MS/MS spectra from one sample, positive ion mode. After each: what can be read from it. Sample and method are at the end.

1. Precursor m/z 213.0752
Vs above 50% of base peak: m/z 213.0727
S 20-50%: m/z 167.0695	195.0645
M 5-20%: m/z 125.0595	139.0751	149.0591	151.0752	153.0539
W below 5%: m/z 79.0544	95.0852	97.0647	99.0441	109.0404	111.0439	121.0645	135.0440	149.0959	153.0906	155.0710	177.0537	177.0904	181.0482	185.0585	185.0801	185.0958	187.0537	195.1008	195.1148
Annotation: Unassigned. Observed at 113 s.

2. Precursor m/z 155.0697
Vs above 50% of base peak: m/z 155.0695 [C8H11O3+ (precursor)]
S 20-50%: m/z 109.0641 [C7H9O+ (loss of CH2O2)]	127.0746 [C7H11O2+ (loss of CO)]
M 5-20%: m/z 95.0485 [C6H7O+ (loss of C2H4O2)]	113.0591 [C6H9O2+ (loss of C2H2O)]	113.9630	131.9734	137.0589 [C8H9O2+ (loss of H2O)]
W below 5%: m/z 72.9369	81.0692 [C6H9+ (loss of C2H2O3)]	85.0278 [C4H5O2+ (loss of C4H6O)]	85.0640 [C5H9O+ (loss of C3H2O2)]	90.9471	91.0535 [C7H7+ (loss of CH2O2 + H2O)]	92.0598	93.0694 [C7H9+ (loss of CH2O3)]	97.0639	99.0432 [C5H7O2+ (loss of C3H4O)]	109.1003	111.0435 [C6H7O2+ (loss of C2H4O)]	111.0795	119.0478	121.0975	123.0431 [C7H7O2+ (loss of CH4O)]	127.0382	137.0223	137.0951	141.0300
Annotation: The ion is C8H11O3+. Estimated probability 0.99. Observed at 109 s.

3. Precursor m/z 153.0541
Vs above 50% of base peak: m/z 153.0547 [C8H9O3+ (precursor)]
S 20-50%: m/z 125.0591 [C7H9O2+ (loss of CO)]
M 5-20%: m/z 107.0485 [C7H7O+ (loss of CH2O2)]	111.0434 [C6H7O2+ (loss of C2H2O)]	135.0435 [C8H7O2+ (loss of H2O)]	143.0697
W below 5%: m/z 79.0536 [C6H7+ (loss of C2H2O3)]	81.0692 [C6H9+ (loss of C2O3)]	83.0486 [C5H7O+ (loss of C3H2O2)]	87.9641	93.0692	95.0486 [C6H7O+ (loss of C2H2O2)]	97.0641 [C6H9O+ (loss of C2O2)]	107.0849	109.0642 [C7H9O+ (loss of CO2)]	111.0797	121.0273	125.0229	125.0957	129.0540	129.9787	135.0797
Annotation: The ion is C8H9O3+. Estimated probability 1.00. Observed at 105 s.

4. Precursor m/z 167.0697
Vs above 50% of base peak: m/z 167.0689 [C9H11O3+ (precursor)]
S 20-50%: m/z 121.0641 [C8H9O+ (loss of CH2O2)]
M 5-20%: m/z 125.0589 [C7H9O2+ (loss of C2H2O)]	139.0746 [C8H11O2+ (loss of CO)]	149.0589 [C9H9O2+ (loss of H2O)]
W below 5%: m/z 79.0535 [C6H7+ (loss of C3H4O3)]	83.0483 [C5H7O+ (loss of C4H4O2)]	93.0692 [C7H9+ (loss of C2H2O3)]	95.0481 [C6H7O+ (loss of C3H4O2)]	95.0846 [C7H11+ (loss of C2O3)]	97.0639 [C6H9O+ (loss of C3H2O2)]	107.0484 [C7H7O+ (loss of C2H4O2)]	107.0846	109.0272 [C6H5O2+ (loss of C3H6O)]	109.0637 [C7H9O+ (loss of C2H2O2)]	111.0430 [C6H7O2+ (loss of C3H4O)]	111.0798 [C7H11O+ (loss of C2O2)]	121.0999	123.0796	125.0949	135.0546	139.0377 [C7H7O3+ (loss of C2H4)]	149.0217	149.0954	149.1145	152.0599	159.0313	165.0683
Annotation: Level 3: related to the [M+H-H2O]+ ion of 3,4-dihydroxyphenylglycol, OCC(O)c1ccc(O)c(O)c1, with +CH2 (+14.0157 Da). (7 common, 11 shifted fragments) Ion formula C9H11O3+. Likely change: one more CH2 (methylated form or homolog). The link is tentative. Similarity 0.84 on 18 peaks. Observed at 107 s.

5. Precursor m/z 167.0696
Vs above 50% of base peak: m/z 167.0692 [C9H11O3+ (precursor)]
S 20-50%: m/z 121.0641 [C8H9O+ (loss of CH2O2)]
M 5-20%: m/z 125.0590 [C7H9O2+ (loss of C2H2O)]	139.0746 [C8H11O2+ (loss of CO)]	149.0590 [C9H9O2+ (loss of H2O)]	149.0951	149.1147
W below 5%: m/z 79.0537 [C6H7+ (loss of C3H4O3)]	83.0487 [C5H7O+ (loss of C4H4O2)]	93.0690 [C7H9+ (loss of C2H2O3)]	95.0845 [C7H11+ (loss of C2O3)]	97.0640 [C6H9O+ (loss of C3H2O2)]	99.0432	107.0485 [C7H7O+ (loss of C2H4O2)]	107.0849	109.0274 [C6H5O2+ (loss of C3H6O)]	109.0637 [C7H9O+ (loss of C2H2O2)]	111.0438 [C6H7O2+ (loss of C3H4O)]	111.0797 [C7H11O+ (loss of C2O2)]	121.1000	123.0795	125.0221	125.0949	139.0386 [C7H7O3+ (loss of C2H4)]	143.9657	152.0607	159.0322	165.0695
Annotation: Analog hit: 3,4-dihydroxyphenylglycol | OCC(O)c1ccc(O)c(O)c1 | [M+H-H2O]+ | delta +14.0157 | +CH2. 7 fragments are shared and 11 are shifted. Ion formula C9H11O3+. The scaffold is a hypothesis. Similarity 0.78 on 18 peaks. Observed at 80 s.

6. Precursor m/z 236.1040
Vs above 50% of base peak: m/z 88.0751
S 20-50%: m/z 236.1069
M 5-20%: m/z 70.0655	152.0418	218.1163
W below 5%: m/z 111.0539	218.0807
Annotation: Unassigned. Observed at 73 s.

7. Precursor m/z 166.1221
Vs above 50% of base peak: m/z 148.1115 [C10H14N+ (loss of H2O)]	166.1218 [C10H16NO+ (precursor)]
M 5-20%: m/z 138.0908 [C8H12NO+ (loss of C2H4)]	142.9666
W below 5%: m/z 148.0758	149.0230
Annotation: The ion is C10H16NO+. Likely class: Benzene and substituted derivatives. Estimated probability 1.00. Observed at 93 s.

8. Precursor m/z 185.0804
Vs above 50% of base peak: m/z 139.0747 [C8H11O2+ (loss of CH2O2)]	167.0697 [C9H11O3+ (loss of H2O)]	185.0799 [C9H13O4+ (precursor)]
S 20-50%: m/z 111.0438 [C6H7O2+ (loss of C3H6O2)]	121.0640 [C8H9O+ (loss of CH2O2 + H2O)]	125.0588 [C7H9O2+ (loss of C2H4O2)]	149.0594 [C9H9O2+ (loss of 2 H2O)]	157.0627
M 5-20%: m/z 81.0334 [C5H5O+]	93.0696 [C7H9+ (loss of C2H4O4)]	95.0490 [C6H7O+ (loss of C3H6O3)]	95.0849 [C7H11+ (loss of C2H2O4)]	97.0644 [C6H9O+ (loss of C3H4O3)]	99.0440 [C5H7O2+ (loss of C4H6O2)]	101.0588 [C5H9O2+ (loss of C4H4O2)]	107.0490 [C7H7O+ (loss of C2H6O3)]	123.0799 [C8H11O+ (loss of CH2O3)]	125.0229 [C6H5O3+ (loss of C3H8O)]	129.0693	139.0384 [C7H7O3+ (loss of C2H6O)]	149.0121	152.8482	153.0181	153.0545 [C8H9O3+ (loss of CH4O)]	157.0511	157.1014	161.0110	167.1058
Annotation: Ion C9H13O4+, likely [M+H]+ of C9H12O4; structure open. Estimated probability 0.83. Observed at 97 s.

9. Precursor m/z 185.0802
Vs above 50% of base peak: m/z 125.0590 [C7H9O2+ (loss of C2H4O2)]	185.0791 [C9H13O4+ (precursor)]
S 20-50%: m/z 139.0746 [C8H11O2+ (loss of CH2O2)]	167.0693 [C9H11O3+ (loss of H2O)]
M 5-20%: m/z 95.0480 [C6H7O+ (loss of C3H6O3)]	97.0641 [C6H9O+ (loss of C3H4O3)]	111.0435 [C6H7O2+ (loss of C3H6O2)]	111.0799 [C7H11O+ (loss of C2H2O3)]	115.0381 [C5H7O3+ (loss of C4H6O)]	121.0643 [C8H9O+ (loss of CH2O2 + H2O)]	127.0382 [C6H7O3+ (loss of C3H6O)]	149.0588 [C9H9O2+ (loss of 2 H2O)]	157.0631	157.0995
W below 5%: m/z 71.0487	83.0485	85.0275	99.0431	107.0482	123.0792 [C8H11O+ (loss of CH2O3)]	125.0217	129.0684	139.0375	141.0532 [C7H9O3+ (loss of C2H4O)]	143.0685	153.0161	167.1045	171.0273
Annotation: The ion is C9H13O4+. Estimated probability 0.99. Observed at 134 s.

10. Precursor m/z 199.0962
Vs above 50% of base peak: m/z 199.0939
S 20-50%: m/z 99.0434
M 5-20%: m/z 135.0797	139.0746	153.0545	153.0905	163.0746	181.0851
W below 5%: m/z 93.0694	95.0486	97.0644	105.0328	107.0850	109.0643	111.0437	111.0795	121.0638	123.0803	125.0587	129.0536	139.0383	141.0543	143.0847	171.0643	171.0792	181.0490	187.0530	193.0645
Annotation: No confident match or formula. Observed at 123 s.

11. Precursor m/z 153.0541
Vs above 50% of base peak: m/z 153.0546 [C8H9O3+ (precursor)]
S 20-50%: m/z 125.0592 [C7H9O2+ (loss of CO)]
M 5-20%: m/z 107.0487 [C7H7O+ (loss of CH2O2)]	107.0851	111.0435 [C6H7O2+ (loss of C2H2O)]	111.0802	135.0435 [C8H7O2+ (loss of H2O)]	135.0799
W below 5%: m/z 56.9654	61.0873	69.0335	79.0543 [C6H7+ (loss of C2H2O3)]	81.0700 [C6H9+ (loss of C2O3)]	83.0490 [C5H7O+ (loss of C3H2O2)]	93.0696	95.0488 [C6H7O+ (loss of C2H2O2)]	97.0642 [C6H9O+ (loss of C2O2)]	109.0647 [C7H9O+ (loss of CO2)]	109.1008	117.0882	119.0251	121.0393	125.0958	129.9857	135.1164	143.0341	144.8750	145.0172
Annotation: The ion is C8H9O3+. Estimated probability 1.00. Observed at 69 s.

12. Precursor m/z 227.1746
Vs above 50% of base peak: m/z 100.1114 [C6H14N+]	227.1743 [C12H23N2O2+ (precursor)]
S 20-50%: m/z 209.1638 [C12H21N2O+ (loss of H2O)]
W below 5%: m/z 117.1381
Annotation: The ion is C12H23N2O2+. Estimated probability 1.00. Observed at 78 s.

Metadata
Source given for the study: environmental samples
Mass spectrometer: LTQ Orbitrap Elite
This injection: material: sea spray aerosol on filter
Project: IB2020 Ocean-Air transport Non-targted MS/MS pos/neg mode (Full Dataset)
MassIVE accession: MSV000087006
